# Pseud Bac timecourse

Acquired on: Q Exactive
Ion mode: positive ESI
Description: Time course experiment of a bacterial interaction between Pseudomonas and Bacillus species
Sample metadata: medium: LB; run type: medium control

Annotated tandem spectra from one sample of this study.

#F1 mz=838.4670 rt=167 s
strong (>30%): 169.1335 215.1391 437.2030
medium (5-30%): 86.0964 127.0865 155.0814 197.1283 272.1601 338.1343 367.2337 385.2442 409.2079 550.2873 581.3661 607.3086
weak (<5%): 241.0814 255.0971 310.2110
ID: Peaks explained: 338.1343 C15H20N3O6+, 272.1601 C12H22N3O4+, 215.1391 C10H19N2O3+, 197.1283 C10H17N2O2+, 169.1335 C9H17N2O+, 155.0814 C7H11N2O2+. Ion C38H64N9O12+, likely [M+NH4]+ of C38H60N8O12; structure open. (p = 0.90).
Possible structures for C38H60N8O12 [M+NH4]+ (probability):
  0.08 CC(C)CC(NC(=O)C(NC(=O)C1CCCN1C(=O)C(CCC(=O)O)NC(=O)C1CCC(=O)N1)C(C)C)C(=O)NCC(=O)N1CCCC1C(=O)NC(C(=O)O)C(C)C (in silico)
  0.05 CCC(C)C(NC(=O)C(NC(=O)C1CCCN1C(=O)C(CCC(=O)O)NC(=O)C1CCC(=O)N1)C(C)C)C(=O)NCC(=O)N1CCCC1C(=O)NC(C(=O)O)C(C)C (in silico)
  0.87 something else

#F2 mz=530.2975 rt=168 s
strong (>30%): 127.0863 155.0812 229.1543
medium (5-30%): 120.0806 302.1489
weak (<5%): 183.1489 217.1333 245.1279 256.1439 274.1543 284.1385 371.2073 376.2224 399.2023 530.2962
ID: Fragments: 229.1543 C11H21N2O3+, 127.0863 C6H11N2O+. Ion C27H40N5O6+, likely [M+H]+ of C27H39N5O6; structure open. Class: Polypeptides. (p = 0.98).
Possible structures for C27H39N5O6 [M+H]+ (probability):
  0.49 CCC(C)C(NC(=O)C1CCCN1C(=O)C(Cc1ccccc1)NC(=O)C1CCCN1C(=O)CN)C(=O)O
  0.21 CC(C)CC(NC(=O)C1CCCN1C(=O)C(Cc1ccccc1)NC(=O)C1CCCN1C(=O)CN)C(=O)O
  0.30 something else

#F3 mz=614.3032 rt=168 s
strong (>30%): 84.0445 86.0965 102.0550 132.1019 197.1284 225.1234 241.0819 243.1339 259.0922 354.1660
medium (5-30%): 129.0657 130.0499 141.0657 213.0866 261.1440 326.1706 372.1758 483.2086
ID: Assigned ions: 197.1284 C10H17N2O2+, 102.0550 C4H8NO2+, 84.0445 C4H6NO+. Ion C27H44N5O11+, likely [M+H]+ of C27H43N5O11; structure open. (p = 0.96).
Possible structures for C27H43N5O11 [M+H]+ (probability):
  0.11 CC(C)CC(NC(=O)C(CCC(=O)O)NC(=O)C(CCC(=O)O)NC(=O)C(CC(C)C)NC(=O)C1CCC(=O)N1)C(=O)O (in silico)
  0.05 CCC(C)C(NC(=O)C(CCC(=O)O)NC(=O)C(CCC(=O)O)NC(=O)C(NC(=O)C1CCC(=O)N1)C(C)CC)C(=O)O (in silico)
  0.84 something else

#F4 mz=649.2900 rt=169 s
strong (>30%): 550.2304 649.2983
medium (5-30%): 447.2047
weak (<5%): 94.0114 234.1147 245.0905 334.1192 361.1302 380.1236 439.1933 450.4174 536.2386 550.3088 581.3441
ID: No confident match or formula.

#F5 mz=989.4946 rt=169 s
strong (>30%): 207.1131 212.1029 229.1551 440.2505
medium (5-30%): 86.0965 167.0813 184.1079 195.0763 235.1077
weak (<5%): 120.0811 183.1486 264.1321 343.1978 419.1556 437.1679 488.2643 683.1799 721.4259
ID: Unknown.

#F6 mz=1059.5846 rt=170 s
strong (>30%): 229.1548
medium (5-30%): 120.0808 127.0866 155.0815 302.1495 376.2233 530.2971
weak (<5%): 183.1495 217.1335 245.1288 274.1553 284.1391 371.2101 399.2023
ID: Fragments: 229.1548 C11H21N2O3+, 155.0815 C7H11N2O2+, 127.0866 C6H11N2O+, 120.0808 C8H10N+. Composition C54H79N10O12+; not identified further. (p = 0.96).
Possible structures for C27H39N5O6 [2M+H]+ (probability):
  0.30 CCC(C)C(NC(=O)C1CCCN1C(=O)C(Cc1ccccc1)NC(=O)C1CCCN1C(=O)CN)C(=O)O
  0.21 CC(C)CC(NC(=O)C1CCCN1C(=O)C(Cc1ccccc1)NC(=O)C1CCCN1C(=O)CN)C(=O)O
  0.49 something else

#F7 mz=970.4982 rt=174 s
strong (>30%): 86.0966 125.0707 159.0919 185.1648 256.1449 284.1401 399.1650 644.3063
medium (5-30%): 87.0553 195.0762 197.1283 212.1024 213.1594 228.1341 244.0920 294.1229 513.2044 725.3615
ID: Ion C45H68N11O13+, likely [M+H]+ of C45H67N11O13; structure open. (p = 0.91)

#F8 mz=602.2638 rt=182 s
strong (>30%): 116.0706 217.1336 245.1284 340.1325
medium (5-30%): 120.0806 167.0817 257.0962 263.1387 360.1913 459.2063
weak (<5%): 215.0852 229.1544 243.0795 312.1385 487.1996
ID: Peaks explained: 245.1284 C14H17N2O2+, 217.1336 C13H17N2O+. Ion C29H40N5O7S+, likely [M+H]+ of C29H39N5O7S; structure open. (p = 1.00).
Possible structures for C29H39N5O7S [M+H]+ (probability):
  0.22 CSCCC(NC(=O)C1CCC(=O)N1)C(=O)N1CCCC1C(=O)NC(Cc1ccccc1)C(=O)N1CCCC1C(=O)O (in silico)
  0.78 something else

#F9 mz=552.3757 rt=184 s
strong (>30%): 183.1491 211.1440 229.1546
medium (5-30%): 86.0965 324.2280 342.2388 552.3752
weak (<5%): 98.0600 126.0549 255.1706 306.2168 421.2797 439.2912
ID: Main product ions: 229.1546 C11H21N2O3+, 211.1440 C11H19N2O2+, 183.1491 C10H19N2O+, 86.0965 C5H12N+. Ion C28H50N5O6+, likely [M+H]+ of C28H49N5O6; structure open. (p = 1.00).
Possible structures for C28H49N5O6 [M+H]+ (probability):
  0.33 CC(C)CC(N)C(=O)N1CCCC1C(=O)NC(CC(C)C)C(=O)N1CCCC1C(=O)NC(CC(C)C)C(=O)O
  0.10 CCC(C)C(N)C(=O)N1CCCC1C(=O)NC(C(=O)N1CCCC1C(=O)NC(C(=O)O)C(C)CC)C(C)CC (in silico)
  0.57 something else

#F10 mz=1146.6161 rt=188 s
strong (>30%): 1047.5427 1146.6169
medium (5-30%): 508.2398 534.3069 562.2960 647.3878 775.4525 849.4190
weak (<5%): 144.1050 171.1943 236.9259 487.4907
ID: Unknown.

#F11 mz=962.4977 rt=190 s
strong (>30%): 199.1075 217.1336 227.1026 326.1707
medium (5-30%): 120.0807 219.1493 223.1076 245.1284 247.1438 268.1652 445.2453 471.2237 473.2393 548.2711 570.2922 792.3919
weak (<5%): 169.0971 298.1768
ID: Ion C48H68N9O12+, likely [M+H]+ of C48H67N9O12; structure open. (p = 0.93).
Possible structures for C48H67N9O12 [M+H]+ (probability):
  0.11 CC(NC(=O)C(N)C(C)C)C(=O)N1CCCC1C(=O)NC(Cc1ccccc1)C(=O)N1CCCC1C(=O)NC(CCC(=O)O)C(=O)NC(C(=O)NC(Cc1ccccc1)C(=O)NCC(=O)O)C(C)C (in silico)
  0.89 something else

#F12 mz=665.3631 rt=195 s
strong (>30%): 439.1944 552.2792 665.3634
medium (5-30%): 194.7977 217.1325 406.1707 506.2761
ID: Ion C33H50N6NaO7+, likely [M+Na]+ of C33H50N6O7; structure open. (p = 0.96)

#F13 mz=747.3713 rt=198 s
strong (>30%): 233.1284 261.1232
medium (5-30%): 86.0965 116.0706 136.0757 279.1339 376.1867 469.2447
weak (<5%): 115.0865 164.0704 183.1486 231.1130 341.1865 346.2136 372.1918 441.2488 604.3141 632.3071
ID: Main product ions: 261.1232 C14H17N2O3+, 233.1284 C13H17N2O2+, 86.0965 C5H12N+. Ion C39H51N6O9+, likely [M+H]+ of C39H50N6O9; structure open. (p = 0.97).
Possible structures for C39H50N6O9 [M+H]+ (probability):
  0.18 CC(C)CC(NC(=O)C(Cc1ccccc1)NC(=O)C1CCC(=O)N1)C(=O)N1CCCC1C(=O)NC(Cc1ccc(O)cc1)C(=O)N1CCCC1C(=O)O (in silico)
  0.82 something else

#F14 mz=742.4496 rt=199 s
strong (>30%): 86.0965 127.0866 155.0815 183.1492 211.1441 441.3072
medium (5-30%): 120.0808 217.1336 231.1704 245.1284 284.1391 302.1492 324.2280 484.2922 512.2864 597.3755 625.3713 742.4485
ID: Peaks explained: 441.3072 C22H41N4O5+, 211.1441 C11H19N2O2+, 183.1492 C10H19N2O+, 155.0815 C7H11N2O2+, 127.0866 C6H11N2O+, 86.0965 C5H12N+. Ion C38H60N7O8+, likely [M+H]+ of C38H59N7O8; structure open. Class: Polypeptides. (p = 0.96).
Possible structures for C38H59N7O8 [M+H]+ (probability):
  0.48 CCC(C)C(NC(=O)C(NC(=O)C1CCCN1C(=O)C(Cc1ccccc1)NC(=O)C1CCCN1C(=O)CN)C(C)CC)C(=O)NC(C(=O)O)C(C)C
  0.12 CCC(C)C(NC(=O)C1CCCN1C(=O)C(Cc1ccccc1)NC(=O)C1CCCN1C(=O)CN)C(=O)NC(CC(C)C)C(=O)NC(C(=O)O)C(C)C
  0.40 something else

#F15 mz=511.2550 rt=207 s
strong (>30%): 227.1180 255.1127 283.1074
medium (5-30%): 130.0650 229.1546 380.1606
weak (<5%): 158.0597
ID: Main product ions: 283.1074 C16H15N2O3+, 255.1127 C15H15N2O2+, 227.1180 C14H15N2O+, 130.0650 C9H8N+. Ion C27H35N4O6+, likely [M+H]+ of C27H34N4O6; structure open. (p = 0.95)

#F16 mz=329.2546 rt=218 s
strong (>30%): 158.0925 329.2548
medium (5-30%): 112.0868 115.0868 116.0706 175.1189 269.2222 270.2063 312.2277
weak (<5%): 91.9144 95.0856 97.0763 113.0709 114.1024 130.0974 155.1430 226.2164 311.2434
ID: Neutral losses: H3N (ammonia) to 312.2277. [M+H]+, C16H32N4O3, CCCCCCCCCC(=O)NC(CCCN=C(N)N)C(=O)O, C10:0 N-Acyl Arginine [level 2]

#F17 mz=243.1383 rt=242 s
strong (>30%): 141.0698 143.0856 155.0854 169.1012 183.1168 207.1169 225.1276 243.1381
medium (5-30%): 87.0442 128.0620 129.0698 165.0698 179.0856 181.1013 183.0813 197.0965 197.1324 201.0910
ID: Main product ions: 225.1276 C16H17O+, 207.1169 C16H15+, 183.1168 C14H15+. Composition C16H19O2+; not identified further. (p = 1.00)

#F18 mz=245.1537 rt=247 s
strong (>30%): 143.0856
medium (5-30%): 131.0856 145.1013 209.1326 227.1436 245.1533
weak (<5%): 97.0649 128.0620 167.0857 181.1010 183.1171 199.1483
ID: Fragment formulas: 227.1436 C16H19O+, 209.1326 C16H17+, 145.1013 C11H13+, 143.0856 C11H11+. Composition C16H21O2+; not identified further. (p = 1.00)

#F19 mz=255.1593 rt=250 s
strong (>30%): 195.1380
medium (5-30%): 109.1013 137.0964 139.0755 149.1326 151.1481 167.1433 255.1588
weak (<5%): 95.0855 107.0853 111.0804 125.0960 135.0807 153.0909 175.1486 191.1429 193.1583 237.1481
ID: Assigned ions: 195.1380 C12H19O2+, 151.1481 C11H19+, 139.0755 C8H11O2+, 109.1013 C8H13+. Composition C14H23O4+; not identified further. (p = 0.99)

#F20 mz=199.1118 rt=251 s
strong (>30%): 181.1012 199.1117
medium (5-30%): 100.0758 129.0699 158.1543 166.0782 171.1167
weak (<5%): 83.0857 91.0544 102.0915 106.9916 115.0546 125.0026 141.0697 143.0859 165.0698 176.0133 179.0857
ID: Main product ions: 181.1012 C14H13+, 171.1167 C13H15+, 143.0859 C11H11+, 129.0699 C10H9+. Composition C14H15O+; not identified further. (p = 1.00)

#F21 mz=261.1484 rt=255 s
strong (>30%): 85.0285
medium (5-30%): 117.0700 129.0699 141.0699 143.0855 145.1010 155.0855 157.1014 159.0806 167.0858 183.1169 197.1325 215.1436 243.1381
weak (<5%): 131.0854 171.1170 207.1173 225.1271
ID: Assigned ions: 197.1325 C15H17+, 159.0806 C11H11O+, 141.0699 C11H9+, 85.0285 C4H5O2+. Composition C16H21O3+; not identified further. (p = 1.00)

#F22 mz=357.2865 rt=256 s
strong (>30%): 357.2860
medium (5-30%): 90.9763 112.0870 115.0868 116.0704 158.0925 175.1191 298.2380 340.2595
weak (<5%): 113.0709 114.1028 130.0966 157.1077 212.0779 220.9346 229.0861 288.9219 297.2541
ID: Fragments: 175.1191 C6H15N4O2+, 158.0925 C6H12N3O2+. [M+H]+ of C18H36N4O3. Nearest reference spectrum Arg-C12:0, CCCCCCCCCCCC(=O)NC(CCCNC(=N)N)C(=O)O; the fit is partial, so an isomer is as likely. The spectrum does not place double bonds or branches.

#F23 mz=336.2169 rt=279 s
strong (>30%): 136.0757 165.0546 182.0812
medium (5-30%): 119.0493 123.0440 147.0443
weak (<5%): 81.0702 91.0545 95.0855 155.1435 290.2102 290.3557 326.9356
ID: Assigned ions: 182.0812 C9H12NO3+, 165.0546 C9H9O3+, 136.0757 C8H10NO+. C10:0 N-Acyl Tyrosine, C19H29NO4, [M+H]+, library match (level 2). SMILES CCCCCCCCCC(=O)NC(Cc1ccc(O)cc1)C(=O)O

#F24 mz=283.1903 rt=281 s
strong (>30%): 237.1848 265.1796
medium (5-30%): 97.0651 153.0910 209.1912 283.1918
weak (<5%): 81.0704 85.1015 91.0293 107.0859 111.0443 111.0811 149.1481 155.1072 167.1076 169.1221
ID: Ion C16H27O4+, likely [M+H]+ of C16H26O4; structure open. (p = 1.00)

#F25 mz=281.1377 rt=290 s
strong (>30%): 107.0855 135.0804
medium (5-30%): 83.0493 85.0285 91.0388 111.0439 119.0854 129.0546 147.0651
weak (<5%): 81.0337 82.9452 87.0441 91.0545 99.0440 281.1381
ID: Fragments: 135.0804 C9H11O+, 129.0546 C6H9O3+, 111.0439 C6H7O2+, 107.0855 C8H11+, 85.0285 C4H5O2+, 83.0493 C5H7O+. Composition C15H21O5+; not identified further. (p = 0.99).
Possible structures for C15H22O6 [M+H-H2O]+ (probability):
  0.09 Cc1ccc(C2OC(CO)C(O)C(C(O)CO)O2)cc1C
  0.05 Cc1ccc(C2OCC(O)C(C(O)C(O)CO)O2)c(C)c1
  0.86 something else

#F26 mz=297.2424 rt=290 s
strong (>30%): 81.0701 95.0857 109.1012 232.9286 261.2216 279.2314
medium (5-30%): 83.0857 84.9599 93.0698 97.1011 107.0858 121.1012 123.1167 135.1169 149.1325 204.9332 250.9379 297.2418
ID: Peaks explained: 279.2314 C18H31O2+, 95.0857 C7H11+, 81.0701 C6H9+. Composition C18H33O3+; not identified further. (p = 1.00)

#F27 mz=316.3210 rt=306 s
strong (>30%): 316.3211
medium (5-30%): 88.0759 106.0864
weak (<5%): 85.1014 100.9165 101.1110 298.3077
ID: Composition C19H42NO2+; not identified further. (p = 1.00)

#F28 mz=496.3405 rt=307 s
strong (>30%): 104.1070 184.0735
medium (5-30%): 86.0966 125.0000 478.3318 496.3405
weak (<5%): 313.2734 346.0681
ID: Fragment formulas: 184.0735 C5H15NO4P+, 125.0000 C2H6O4P+, 104.1070 C5H14NO+, 86.0966 C5H12N+. lysophosphatidylcholine; LPC 16:0; C24H50NO7P; [M+H]+.

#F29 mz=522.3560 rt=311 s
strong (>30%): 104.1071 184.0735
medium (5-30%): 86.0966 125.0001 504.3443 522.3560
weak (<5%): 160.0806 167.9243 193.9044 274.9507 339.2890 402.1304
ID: Peaks explained: 184.0735 C5H15NO4P+, 104.1071 C5H14NO+. LPC 18:1, C26H52NO7P, [M+H]+; lysophosphatidylcholine by its class-specific fragments. Double-bond position and branching are not determined.
